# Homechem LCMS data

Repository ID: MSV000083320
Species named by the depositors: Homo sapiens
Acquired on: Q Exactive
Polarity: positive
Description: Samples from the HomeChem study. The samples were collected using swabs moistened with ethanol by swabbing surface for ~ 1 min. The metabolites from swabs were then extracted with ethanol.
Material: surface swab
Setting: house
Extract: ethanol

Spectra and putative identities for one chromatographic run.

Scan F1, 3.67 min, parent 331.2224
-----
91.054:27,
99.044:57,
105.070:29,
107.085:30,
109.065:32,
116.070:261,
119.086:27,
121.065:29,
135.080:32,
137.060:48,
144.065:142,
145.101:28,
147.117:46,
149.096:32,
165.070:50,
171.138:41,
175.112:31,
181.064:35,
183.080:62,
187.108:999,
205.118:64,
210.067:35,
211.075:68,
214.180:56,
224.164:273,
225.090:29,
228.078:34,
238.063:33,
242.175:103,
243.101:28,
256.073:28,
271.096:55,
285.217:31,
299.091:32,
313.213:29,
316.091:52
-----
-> Formula C16H30N2O5 ([M+H]+), rings plus double bonds: 3. No structure assigned.
Assigned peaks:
- 99.044 C5H7O2+
- 116.070 C5H10NO2+
- 137.060 C8H9O2+
- 144.065 C6H10NO3+
- 147.117 C11H15+
- 165.070 C13H9+
- 171.138 C10H19O2+
- 187.108 C8H15N2O3+
- 205.118 C8H17N2O4+
- 214.180 C12H24NO2+
- 224.164 C13H22NO2+
- 242.175 C13H24NO3+ (C3H7NO2 lost)

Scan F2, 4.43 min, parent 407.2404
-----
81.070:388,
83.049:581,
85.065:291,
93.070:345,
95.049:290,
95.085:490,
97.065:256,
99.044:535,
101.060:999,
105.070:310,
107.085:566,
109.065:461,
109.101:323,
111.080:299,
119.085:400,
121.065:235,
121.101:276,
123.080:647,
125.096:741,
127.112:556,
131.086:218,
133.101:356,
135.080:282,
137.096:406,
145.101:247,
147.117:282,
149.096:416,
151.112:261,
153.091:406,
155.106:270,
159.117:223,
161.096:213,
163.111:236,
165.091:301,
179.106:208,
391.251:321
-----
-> Formula C23H34O6 ([M+H]+), rings plus double bonds: 7. No structure assigned.
Assigned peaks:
- 81.070 C6H9+
- 83.049 C5H7O+
- 85.065 C5H9O+
- 93.070 C7H9+
- 95.049 C6H7O+
- 95.085 C7H11+
- 97.065 C6H9O+
- 99.044 C5H7O2+
- 101.060 C5H9O2+
- 105.070 C8H9+
- 107.085 C8H11+
- 109.065 C7H9O+
- 109.101 C8H13+
- 111.080 C7H11O+
- 119.085 C9H11+
- 121.065 C8H9O+
- 121.101 C9H13+
- 123.080 C8H11O+
- 125.096 C8H13O+
- 127.112 C8H15O+
- 131.086 C10H11+
- 133.101 C10H13+
- 135.080 C9H11O+
- 137.096 C9H13O+
- 145.101 C11H13+
- 147.117 C11H15+
- 149.096 C10H13O+
- 151.112 C10H15O+
- 153.091 C9H13O2+
- 155.106 C9H15O2+
- 159.117 C12H15+
- 161.096 C11H13O+
- 163.111 C11H15O+
- 165.091 C10H13O2+
- 179.106 C11H15O2+

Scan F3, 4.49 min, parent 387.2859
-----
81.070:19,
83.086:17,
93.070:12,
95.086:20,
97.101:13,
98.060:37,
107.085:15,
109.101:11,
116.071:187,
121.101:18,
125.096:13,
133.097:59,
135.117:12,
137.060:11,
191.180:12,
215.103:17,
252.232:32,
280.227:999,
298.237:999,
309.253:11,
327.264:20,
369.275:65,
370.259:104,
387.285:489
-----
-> Ion formula probably C20H39N2O5+.
Assigned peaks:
- 116.071 C5H10NO2+
- 133.097 C5H13N2O2+
- 280.227 C17H30NO2+
- 298.237 C17H32NO3+ (C3H7NO2 lost)
- 369.275 C20H37N2O4+ (H2O lost)
- 370.259 C20H36NO5+ (NH3 lost)
- 387.285 precursor

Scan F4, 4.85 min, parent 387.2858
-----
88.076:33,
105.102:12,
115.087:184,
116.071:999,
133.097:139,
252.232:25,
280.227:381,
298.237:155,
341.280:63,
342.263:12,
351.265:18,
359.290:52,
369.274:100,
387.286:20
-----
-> Ion formula probably C20H39N2O5+. Class: Carboxylic acids and derivatives.
Assigned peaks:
- 115.087 C5H11N2O+
- 116.071 C5H10NO2+
- 133.097 C5H13N2O2+
- 280.227 C17H30NO2+
- 298.237 C17H32NO3+ (C3H7NO2 lost)
- 341.280 C19H37N2O3+ (CH2O2 lost)
- 359.290 C19H39N2O4+ (CO lost)
- 369.274 C20H37N2O4+ (H2O lost)
- 387.286 precursor
Candidates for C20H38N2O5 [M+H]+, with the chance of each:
- NCCCC(NC(=O)CCCCCCCCCCCCCC(=O)O)C(=O)O (in silico) 0.15
- something else 0.85

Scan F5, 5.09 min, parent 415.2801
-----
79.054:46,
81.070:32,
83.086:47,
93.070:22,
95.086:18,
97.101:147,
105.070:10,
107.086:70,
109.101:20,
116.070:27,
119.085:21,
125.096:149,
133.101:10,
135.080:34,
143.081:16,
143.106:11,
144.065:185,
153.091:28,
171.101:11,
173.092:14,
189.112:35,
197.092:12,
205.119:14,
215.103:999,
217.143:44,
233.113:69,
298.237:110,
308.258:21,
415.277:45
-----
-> Ion C21H39N2O6+, likely [M+H]+ of C21H38N2O6; structure open.
Assigned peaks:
- 79.054 C6H7+
- 83.086 C6H11+
- 97.101 C7H13+
- 107.086 C8H11+
- 125.096 C8H13O+
- 144.065 C6H10NO3+
- 215.103 C9H15N2O4+
- 217.143 C11H21O4+
- 233.113 C9H17N2O5+
- 298.237 C17H32NO3+
- 415.277 precursor

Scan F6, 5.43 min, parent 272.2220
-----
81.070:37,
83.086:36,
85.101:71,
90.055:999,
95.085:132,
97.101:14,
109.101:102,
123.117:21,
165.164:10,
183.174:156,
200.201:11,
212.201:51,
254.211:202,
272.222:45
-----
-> [M+H]+ of C15H29NO3; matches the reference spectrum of C(=O)(CCCCCCCCCCC)NC(C)C(=O)O. Could also be N-Dodecanoyl-N-methylglycine.
Assigned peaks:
- 81.070 C6H9+
- 83.086 C6H11+
- 85.101 C6H13+
- 90.055 C3H8NO2+
- 95.085 C7H11+
- 109.101 C8H13+
- 123.117 C9H15+
- 183.174 C12H23O+ (C3H7NO2 lost)
- 272.222 precursor

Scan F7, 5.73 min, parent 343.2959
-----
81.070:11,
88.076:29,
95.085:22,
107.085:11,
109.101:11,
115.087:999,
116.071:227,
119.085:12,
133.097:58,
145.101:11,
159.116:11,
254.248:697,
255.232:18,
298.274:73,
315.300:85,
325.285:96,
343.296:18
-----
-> Composition C19H39N2O3+; not identified further.
Assigned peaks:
- 115.087 C5H11N2O+
- 116.071 C5H10NO2+
- 133.097 C5H13N2O2+
- 254.248 C16H32NO+ (C3H7NO2 lost)
- 298.274 C18H36NO2+ (CH3NO lost)
- 315.300 C18H39N2O2+ (CO lost)
- 325.285 C19H37N2O2+ (H2O lost)
- 343.296 precursor

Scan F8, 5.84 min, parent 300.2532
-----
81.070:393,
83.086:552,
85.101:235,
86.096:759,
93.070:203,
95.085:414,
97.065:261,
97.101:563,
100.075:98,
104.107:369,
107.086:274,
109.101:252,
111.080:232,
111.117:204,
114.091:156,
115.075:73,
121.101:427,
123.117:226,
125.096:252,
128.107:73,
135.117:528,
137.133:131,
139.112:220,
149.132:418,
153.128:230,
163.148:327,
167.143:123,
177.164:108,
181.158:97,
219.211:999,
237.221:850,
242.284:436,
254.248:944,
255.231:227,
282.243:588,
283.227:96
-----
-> Ion C17H34NO3+, likely [M+H]+ of C17H33NO3; structure open. Class: Fatty Acyls.
Assigned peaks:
- 81.070 C6H9+
- 83.086 C6H11+
- 85.101 C6H13+
- 86.096 C5H12N+
- 93.070 C7H9+
- 95.085 C7H11+
- 97.065 C6H9O+
- 97.101 C7H13+
- 100.075 C5H10NO+
- 104.107 C5H14NO+
- 107.086 C8H11+
- 109.101 C8H13+
- 111.080 C7H11O+
- 111.117 C8H15+
- 114.091 C6H12NO+
- 115.075 C6H11O2+
- 121.101 C9H13+
- 123.117 C9H15+
- 125.096 C8H13O+
- 128.107 C7H14NO+
- 135.117 C10H15+
- 137.133 C10H17+
- 139.112 C9H15O+
- 149.132 C11H17+
- 153.128 C10H17O+
- 163.148 C12H19+
- 167.143 C11H19O+
- 181.158 C12H21O+
- 219.211 C16H27+ (CH7NO3 lost)
- 237.221 C16H29O+ (CH5NO2 lost)
- 254.248 C16H32NO+ (CH2O2 lost)
- 255.231 C16H31O2+ (CH3NO lost)
- 282.243 C17H32NO2+ (H2O lost)
- 283.227 C17H31O3+ (NH3 lost)

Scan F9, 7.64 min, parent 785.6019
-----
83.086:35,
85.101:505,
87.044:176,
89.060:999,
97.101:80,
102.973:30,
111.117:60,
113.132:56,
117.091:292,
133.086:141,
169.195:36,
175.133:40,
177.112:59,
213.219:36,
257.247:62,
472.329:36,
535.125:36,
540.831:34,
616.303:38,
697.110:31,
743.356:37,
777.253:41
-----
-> Ion C41H85O13+, likely [M+H]+ of C41H84O13; structure open.
Assigned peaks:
- 85.101 C6H13+
- 87.044 C4H7O2+
- 89.060 C4H9O2+
- 97.101 C7H13+
- 111.117 C8H15+
- 113.132 C8H17+
- 117.091 C6H13O2+
- 133.086 C6H13O3+
- 177.112 C8H17O4+
- 257.247 C16H33O2+
